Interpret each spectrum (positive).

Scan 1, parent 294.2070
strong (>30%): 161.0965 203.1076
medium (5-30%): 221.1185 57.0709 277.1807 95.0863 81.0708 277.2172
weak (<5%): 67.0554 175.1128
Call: Ion formula C17H28NO3+; adduct and structure open. RT 19.3 min.
Peak formulas, by exact mass: 57.0709: C4H9+; 67.0554: C5H7+; 81.0708: C6H9+; 95.0863: C7H11+; 161.0965: C11H13O+; 175.1128: C12H15O+; 221.1185: C13H17O3+ (loss of C4H11N); 277.1807: C17H25O3+ (loss of NH3)

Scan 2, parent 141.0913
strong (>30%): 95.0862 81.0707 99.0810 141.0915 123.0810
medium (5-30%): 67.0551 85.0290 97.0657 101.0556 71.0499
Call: C8H13O2+; most likely C8H12O2 as [M+H]+. No structure assigned. RT 19.3 min.
Peak formulas, by exact mass: 67.0551: C5H7+ (loss of C3H6O2); 71.0499: C4H7O+ (loss of C4H6O); 81.0707: C6H9+ (loss of C2H4O2); 85.0290: C4H5O2+ (loss of C4H8); 95.0862: C7H11+ (loss of CH2O2); 97.0657: C6H9O+ (loss of C2H4O); 99.0810: C6H11O+ (loss of C2H2O); 123.0810: C8H11O+ (loss of H2O); 141.0915: C8H13O2+ (precursor)

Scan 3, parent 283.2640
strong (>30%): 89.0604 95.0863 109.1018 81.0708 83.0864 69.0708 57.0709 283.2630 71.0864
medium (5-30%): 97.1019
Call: C18H35O2+; most likely C18H34O2 as [M+H]+. No structure assigned. RT 19.3 min.
Peak formulas, by exact mass: 57.0709: C4H9+; 69.0708: C5H9+; 71.0864: C5H11+; 81.0708: C6H9+; 83.0864: C6H11+; 95.0863: C7H11+; 97.1019: C7H13+; 109.1018: C8H13+; 283.2630: C18H35O2+ (precursor)

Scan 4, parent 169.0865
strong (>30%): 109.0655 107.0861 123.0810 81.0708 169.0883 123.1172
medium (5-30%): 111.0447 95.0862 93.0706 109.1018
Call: C9H13O3+; most likely C9H12O3 as [M+H]+. No structure assigned. RT 19.3 min.
Peak formulas, by exact mass: 81.0708: C6H9+ (loss of C3H4O3); 93.0706: C7H9+ (loss of C2H4O3); 95.0862: C7H11+ (loss of C2H2O3); 107.0861: C8H11+ (loss of CH2O3); 109.0655: C7H9O+ (loss of C2H4O2); 111.0447: C6H7O2+ (loss of C3H6O); 123.0810: C8H11O+ (loss of CH2O2); 169.0883: C9H13O3+ (precursor)

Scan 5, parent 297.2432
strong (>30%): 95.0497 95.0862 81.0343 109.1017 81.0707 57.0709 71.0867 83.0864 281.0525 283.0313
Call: Ion formula C18H33O3+; adduct and structure open. RT 19.4 min.
Peak formulas, by exact mass: 57.0709: C4H9+; 71.0867: C5H11+; 81.0343: C5H5O+; 81.0707: C6H9+; 83.0864: C6H11+; 95.0497: C6H7O+; 95.0862: C7H11+; 109.1017: C8H13+

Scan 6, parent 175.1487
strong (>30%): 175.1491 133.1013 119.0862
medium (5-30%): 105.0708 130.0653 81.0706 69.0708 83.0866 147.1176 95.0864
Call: Ion formula C13H19+; adduct and structure open. RT 19.4 min.
Peak formulas, by exact mass: 69.0708: C5H9+; 81.0706: C6H9+ (loss of C7H10); 83.0866: C6H11+ (loss of C7H8); 95.0864: C7H11+ (loss of C6H8); 105.0708: C8H9+ (loss of C5H10); 119.0862: C9H11+ (loss of C4H8); 133.1013: C10H13+ (loss of C3H6); 147.1176: C11H15+ (loss of C2H4); 175.1491: C13H19+ (precursor)
Structure candidates for C13H20O [M+H-H2O]+, most likely first: 2,5,5-trimethyl-1,3,6,7-tetrahydronaphthalen-2-ol, CC1(O)CC=C2C(=CCCC2(C)C)C1: 0.12; CC1=CC2=CC(O)CC(C)(C)C2CC1 (in silico): 0.03; something else: 0.85

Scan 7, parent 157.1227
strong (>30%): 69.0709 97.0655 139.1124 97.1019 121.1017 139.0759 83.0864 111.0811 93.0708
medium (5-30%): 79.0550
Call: C9H17O2+; most likely C9H16O2 as [M+H]+. No structure assigned. Likely class: Lactones. RT 19.4 min.
Peak formulas, by exact mass: 69.0709: C5H9+ (loss of C4H8O2); 79.0550: C6H7+ (loss of C3H10O2); 83.0864: C6H11+ (loss of C3H6O2); 93.0708: C7H9+ (loss of C2H8O2); 97.0655: C6H9O+ (loss of C3H8O); 97.1019: C7H13+ (loss of C2H4O2); 111.0811: C7H11O+ (loss of C2H6O); 121.1017: C9H13+ (loss of 2 H2O); 139.1124: C9H15O+ (loss of H2O)
Structure candidates for C9H16O2 [M+H]+, most likely first: Hept-trans-2-en-1-yl acetate, CCCCC=CCOC(C)=O: 0.03; hex-2-en-1-yl propanoate, CCCC=CCOC(=O)CC: 0.03; Delta-nonalactone, CCCCC1CCCC(=O)O1: 0.03; Allyl hexanoate, C=CCOC(=O)CCCCC: 0.03; something else: 0.88

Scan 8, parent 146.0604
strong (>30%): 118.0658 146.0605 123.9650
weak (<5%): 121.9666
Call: Ion formula C9H8NO+; adduct and structure open. RT 19.4 min.
Peak formulas, by exact mass: 118.0658: C8H8N+ (loss of CO); 146.0605: C9H8NO+ (precursor)

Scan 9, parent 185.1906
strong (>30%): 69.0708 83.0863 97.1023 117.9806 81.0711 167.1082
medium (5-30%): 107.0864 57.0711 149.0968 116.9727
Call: C12H25O+; most likely C12H24O as [M+H]+. No structure assigned. RT 19.4 min.
Peak formulas, by exact mass: 57.0711: C4H9+; 69.0708: C5H9+; 81.0711: C6H9+; 83.0863: C6H11+; 97.1023: C7H13+ (loss of C5H12O)

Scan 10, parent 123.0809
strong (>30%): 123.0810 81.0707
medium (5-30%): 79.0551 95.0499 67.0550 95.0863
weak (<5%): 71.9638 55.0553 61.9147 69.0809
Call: C8H11O+; most likely C8H10O as [M+H]+. No structure assigned. RT 19.4 min.
Peak formulas, by exact mass: 55.0553: C4H7+ (loss of C4H4O); 67.0550: C5H7+ (loss of C3H4O); 79.0551: C6H7+ (loss of C2H4O); 81.0707: C6H9+ (loss of C2H2O); 95.0499: C6H7O+ (loss of C2H4); 95.0863: C7H11+ (loss of CO); 123.0810: C8H11O+ (precursor)
Structure candidates for C8H10O [M+H]+, most likely first: 4-Ethylphenol, CCc1ccc(O)cc1: 0.07; 1-Phenylethanol, CC(O)c1ccccc1: 0.07; 2-Ethylphenol, CCc1ccccc1O: 0.04; 2-Methylbenzyl alcohol, Cc1ccccc1CO: 0.03; something else: 0.79

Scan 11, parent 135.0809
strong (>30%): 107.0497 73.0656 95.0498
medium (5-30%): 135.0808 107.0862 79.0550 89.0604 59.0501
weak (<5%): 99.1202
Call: Ion formula C9H11O+; adduct and structure open. RT 19.4 min.
Peak formulas, by exact mass: 59.0501: C3H7O+ (loss of C6H4); 79.0550: C6H7+ (loss of C3H4O); 95.0498: C6H7O+ (loss of C3H4); 107.0497: C7H7O+ (loss of C2H4); 107.0862: C8H11+ (loss of CO); 135.0808: C9H11O+ (precursor)

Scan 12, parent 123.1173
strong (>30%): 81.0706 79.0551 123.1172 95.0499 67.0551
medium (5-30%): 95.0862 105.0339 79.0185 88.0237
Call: Ion formula C9H15+; adduct and structure open. RT 19.4 min.
Peak formulas, by exact mass: 67.0551: C5H7+ (loss of C4H8); 79.0551: C6H7+ (loss of C3H8); 81.0706: C6H9+ (loss of C3H6); 95.0862: C7H11+ (loss of C2H4); 123.1172: C9H15+ (precursor)

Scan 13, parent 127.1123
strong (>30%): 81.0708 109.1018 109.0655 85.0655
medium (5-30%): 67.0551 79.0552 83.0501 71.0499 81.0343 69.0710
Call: C8H15O+; most likely C8H14O as [M+H]+. No structure assigned. RT 19.4 min.
Peak formulas, by exact mass: 67.0551: C5H7+ (loss of C3H8O); 69.0710: C5H9+ (loss of C3H6O); 71.0499: C4H7O+ (loss of C4H8); 79.0552: C6H7+ (loss of C2H8O); 81.0708: C6H9+ (loss of C2H6O); 83.0501: C5H7O+ (loss of C3H8); 85.0655: C5H9O+ (loss of C3H6); 109.1018: C8H13+ (loss of H2O)

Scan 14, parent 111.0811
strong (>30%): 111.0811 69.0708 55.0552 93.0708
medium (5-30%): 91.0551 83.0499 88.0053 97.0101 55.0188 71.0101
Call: Ion formula C7H11O+; adduct and structure open. Likely class: Organooxygen compounds. RT 19.4 min.
Peak formulas, by exact mass: 55.0188: C3H3O+ (loss of C4H8); 55.0552: C4H7+ (loss of C3H4O); 69.0708: C5H9+ (loss of C2H2O); 83.0499: C5H7O+ (loss of C2H4); 93.0708: C7H9+ (loss of H2O); 111.0811: C7H11O+ (precursor)

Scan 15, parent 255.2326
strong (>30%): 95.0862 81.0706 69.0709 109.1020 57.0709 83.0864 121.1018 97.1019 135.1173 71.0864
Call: Ion formula C16H31O2+; adduct and structure open. Likely class: Fatty Acyls. RT 19.4 min.
Peak formulas, by exact mass: 57.0709: C4H9+; 69.0709: C5H9+; 71.0864: C5H11+; 81.0706: C6H9+; 83.0864: C6H11+; 95.0862: C7H11+; 97.1019: C7H13+; 109.1020: C8H13+; 121.1018: C9H13+; 135.1173: C10H15+

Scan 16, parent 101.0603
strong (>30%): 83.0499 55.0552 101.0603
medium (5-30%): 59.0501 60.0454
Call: Ion formula C5H9O2+; adduct and structure open. Likely class: Lactones. Possibly formed in the source. RT 19.5 min.
Peak formulas, by exact mass: 55.0552: C4H7+ (loss of CH2O2); 59.0501: C3H7O+ (loss of C2H2O); 83.0499: C5H7O+ (loss of H2O); 101.0603: C5H9O2+ (precursor)

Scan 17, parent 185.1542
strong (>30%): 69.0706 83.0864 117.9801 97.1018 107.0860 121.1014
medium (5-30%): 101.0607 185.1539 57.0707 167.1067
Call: C11H21O2+; most likely C11H20O2 as [M+H]+. No structure assigned. RT 19.5 min.
Peak formulas, by exact mass: 57.0707: C4H9+; 69.0706: C5H9+; 83.0864: C6H11+; 97.1018: C7H13+ (loss of C4H8O2); 101.0607: C5H9O2+ (loss of C6H12); 107.0860: C8H11+ (loss of C3H10O2); 121.1014: C9H13+ (loss of C2H8O2); 185.1539: C11H21O2+ (precursor)
Structure candidates for C11H20O2 [M+H]+, most likely first: 3,7-dimethyloct-6-en-1-yl formate, CC(C)=CCCC(C)CCOC=O: 0.21; 6E-Nonenyl acetate, CCC=CCCCCCOC(C)=O: 0.11; [(Z)-dec-4-enyl] formate, CCCCCC=CCCCOC=O: 0.06; CCCCCCC1(C)CCC(=O)O1: 0.05; delta-Undecalactone, CCCCCCC1CCCC(=O)O1: 0.05; something else: 0.52

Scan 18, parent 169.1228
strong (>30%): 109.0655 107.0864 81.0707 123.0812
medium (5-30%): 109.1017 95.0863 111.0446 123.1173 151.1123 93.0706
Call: C10H17O2+; most likely C10H16O2 as [M+H]+. No structure assigned. RT 19.5 min.
Peak formulas, by exact mass: 81.0707: C6H9+ (loss of C4H8O2); 93.0706: C7H9+ (loss of C3H8O2); 95.0863: C7H11+ (loss of C3H6O2); 107.0864: C8H11+ (loss of C2H6O2); 109.0655: C7H9O+ (loss of C3H8O); 109.1017: C8H13+ (loss of C2H4O2); 111.0446: C6H7O2+ (loss of C4H10); 123.0812: C8H11O+ (loss of C2H6O); 123.1173: C9H15+ (loss of CH2O2); 151.1123: C10H15O+ (loss of H2O)
Structure candidates for C10H16O2 [M+H]+, most likely first: diosphenol, CC1=C(O)C(=O)C(C(C)C)CC1: 0.11; Geranic acid, CC(C)=CCCC(C)=CC(=O)O: 0.05; Massoia lactone, CCCCCC1CC=CC(=O)O1: 0.04; something else: 0.80

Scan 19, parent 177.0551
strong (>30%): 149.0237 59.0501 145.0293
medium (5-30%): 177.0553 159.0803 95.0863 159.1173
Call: Ion formula probably C10H9O3+. RT 19.5 min.
Peak formulas, by exact mass: 145.0293: C9H5O2+ (loss of CH4O); 149.0237: C8H5O3+ (loss of C2H4); 177.0553: C10H9O3+ (precursor)

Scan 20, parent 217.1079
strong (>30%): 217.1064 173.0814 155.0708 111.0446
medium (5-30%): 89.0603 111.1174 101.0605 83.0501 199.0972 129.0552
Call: Unknown. RT 19.5 min.

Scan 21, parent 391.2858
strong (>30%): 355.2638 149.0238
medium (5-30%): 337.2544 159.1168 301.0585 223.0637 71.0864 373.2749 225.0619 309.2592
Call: Ion formula C24H39O4+; adduct and structure open. Likely class: Steroids and steroid derivatives. RT 19.5 min.
Peak formulas, by exact mass: 71.0864: C5H11+; 149.0238: C8H5O3+; 159.1168: C12H15+; 309.2592: C23H33+ (loss of CH6O4); 337.2544: C24H33O+ (loss of 3 H2O); 355.2638: C24H35O2+ (loss of 2 H2O); 373.2749: C24H37O3+ (loss of H2O)

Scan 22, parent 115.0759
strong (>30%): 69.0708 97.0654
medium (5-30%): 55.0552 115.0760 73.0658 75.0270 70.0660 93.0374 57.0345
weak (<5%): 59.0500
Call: Ion C6H11O2+; neutral C6H10O2, RDBE 2; structure open. RT 19.5 min.
Peak formulas, by exact mass: 55.0552: C4H7+ (loss of C2H4O2); 57.0345: C3H5O+ (loss of C3H6O); 59.0500: C3H7O+ (loss of C3H4O); 69.0708: C5H9+ (loss of CH2O2); 73.0658: C4H9O+ (loss of C2H2O); 97.0654: C6H9O+ (loss of H2O); 115.0760: C6H11O2+ (precursor)

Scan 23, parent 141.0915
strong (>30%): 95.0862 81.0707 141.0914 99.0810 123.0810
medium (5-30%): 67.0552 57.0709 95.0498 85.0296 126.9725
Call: C8H13O2+; most likely C8H12O2 as [M+H]+. No structure assigned. RT 19.6 min.
Peak formulas, by exact mass: 57.0709: C4H9+ (loss of C4H4O2); 67.0552: C5H7+ (loss of C3H6O2); 81.0707: C6H9+ (loss of C2H4O2); 85.0296: C4H5O2+ (loss of C4H8); 95.0498: C6H7O+ (loss of C2H6O); 95.0862: C7H11+ (loss of CH2O2); 99.0810: C6H11O+ (loss of C2H2O); 123.0810: C8H11O+ (loss of H2O); 141.0914: C8H13O2+ (precursor)

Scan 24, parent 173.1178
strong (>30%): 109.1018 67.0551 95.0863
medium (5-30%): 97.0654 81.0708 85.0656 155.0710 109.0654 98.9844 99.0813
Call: C9H17O3+; most likely C9H16O3 as [M+H]+. No structure assigned. RT 19.6 min.
Peak formulas, by exact mass: 67.0551: C5H7+; 81.0708: C6H9+ (loss of C3H8O3); 85.0656: C5H9O+ (loss of C4H8O2); 95.0863: C7H11+ (loss of C2H6O3); 97.0654: C6H9O+ (loss of C3H8O2); 99.0813: C6H11O+ (loss of C3H6O2); 109.0654: C7H9O+ (loss of C2H8O2); 109.1018: C8H13+ (loss of CH2O2 + H2O)

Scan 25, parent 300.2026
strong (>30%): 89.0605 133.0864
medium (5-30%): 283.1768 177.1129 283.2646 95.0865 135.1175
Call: [M+NH4]+ of C12H26O7: Hexaethylene glycol, OCCOCCOCCOCCOCCOCCO, or an isomer much like it. Likely class: Organooxygen compounds. RT 19.6 min.
Peak formulas, by exact mass: 89.0605: C4H9O2+; 95.0865: C7H11+; 133.0864: C6H13O3+; 135.1175: C10H15+; 283.1768: C12H27O7+ (loss of NH3)
Structure candidates for C12H26O7 [M+NH4]+, most likely first: Hexaethylene glycol, OCCOCCOCCOCCOCCOCCO: 0.49; something else: 0.51

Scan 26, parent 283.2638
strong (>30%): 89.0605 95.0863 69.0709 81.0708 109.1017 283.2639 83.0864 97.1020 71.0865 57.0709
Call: C18H35O2+; most likely C18H34O2 as [M+H]+. No structure assigned. RT 19.6 min.
Peak formulas, by exact mass: 57.0709: C4H9+; 69.0709: C5H9+; 71.0865: C5H11+; 81.0708: C6H9+; 83.0864: C6H11+; 95.0863: C7H11+; 97.1020: C7H13+; 109.1017: C8H13+; 283.2639: C18H35O2+ (precursor)

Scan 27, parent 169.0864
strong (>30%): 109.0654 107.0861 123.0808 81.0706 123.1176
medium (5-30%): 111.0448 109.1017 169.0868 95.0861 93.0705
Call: C9H13O3+; most likely C9H12O3 as [M+H]+. No structure assigned. RT 19.6 min.
Peak formulas, by exact mass: 81.0706: C6H9+ (loss of C3H4O3); 93.0705: C7H9+ (loss of C2H4O3); 95.0861: C7H11+ (loss of C2H2O3); 107.0861: C8H11+ (loss of CH2O3); 109.0654: C7H9O+ (loss of C2H4O2); 111.0448: C6H7O2+ (loss of C3H6O); 123.0808: C8H11O+ (loss of CH2O2); 169.0868: C9H13O3+ (precursor)

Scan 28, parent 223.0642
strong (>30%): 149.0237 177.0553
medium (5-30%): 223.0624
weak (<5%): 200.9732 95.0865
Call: No confident match or formula. RT 19.6 min.

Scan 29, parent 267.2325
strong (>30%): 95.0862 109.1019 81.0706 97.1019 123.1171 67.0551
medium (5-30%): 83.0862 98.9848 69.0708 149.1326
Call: Ion formula C17H31O2+; adduct and structure open. RT 19.6 min.
Peak formulas, by exact mass: 67.0551: C5H7+; 69.0708: C5H9+; 81.0706: C6H9+; 83.0862: C6H11+; 95.0862: C7H11+; 97.1019: C7H13+; 109.1019: C8H13+; 123.1171: C9H15+; 149.1326: C11H17+

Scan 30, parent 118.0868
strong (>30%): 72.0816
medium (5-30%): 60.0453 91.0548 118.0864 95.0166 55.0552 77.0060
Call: Ion formula C5H12NO2+; adduct and structure open. RT 19.6 min.
Peak formulas, by exact mass: 55.0552: C4H7+ (loss of CH5NO2); 60.0453: C2H6NO+ (loss of C3H6O); 72.0816: C4H10N+ (loss of CH2O2); 118.0864: C5H12NO2+ (precursor)

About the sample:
Source given for the study: C57BL/6
Instrument: Q-Exactive
Study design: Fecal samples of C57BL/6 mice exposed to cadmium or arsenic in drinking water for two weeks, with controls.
Method: nanoLC Q-Exactive positive DDA
Project: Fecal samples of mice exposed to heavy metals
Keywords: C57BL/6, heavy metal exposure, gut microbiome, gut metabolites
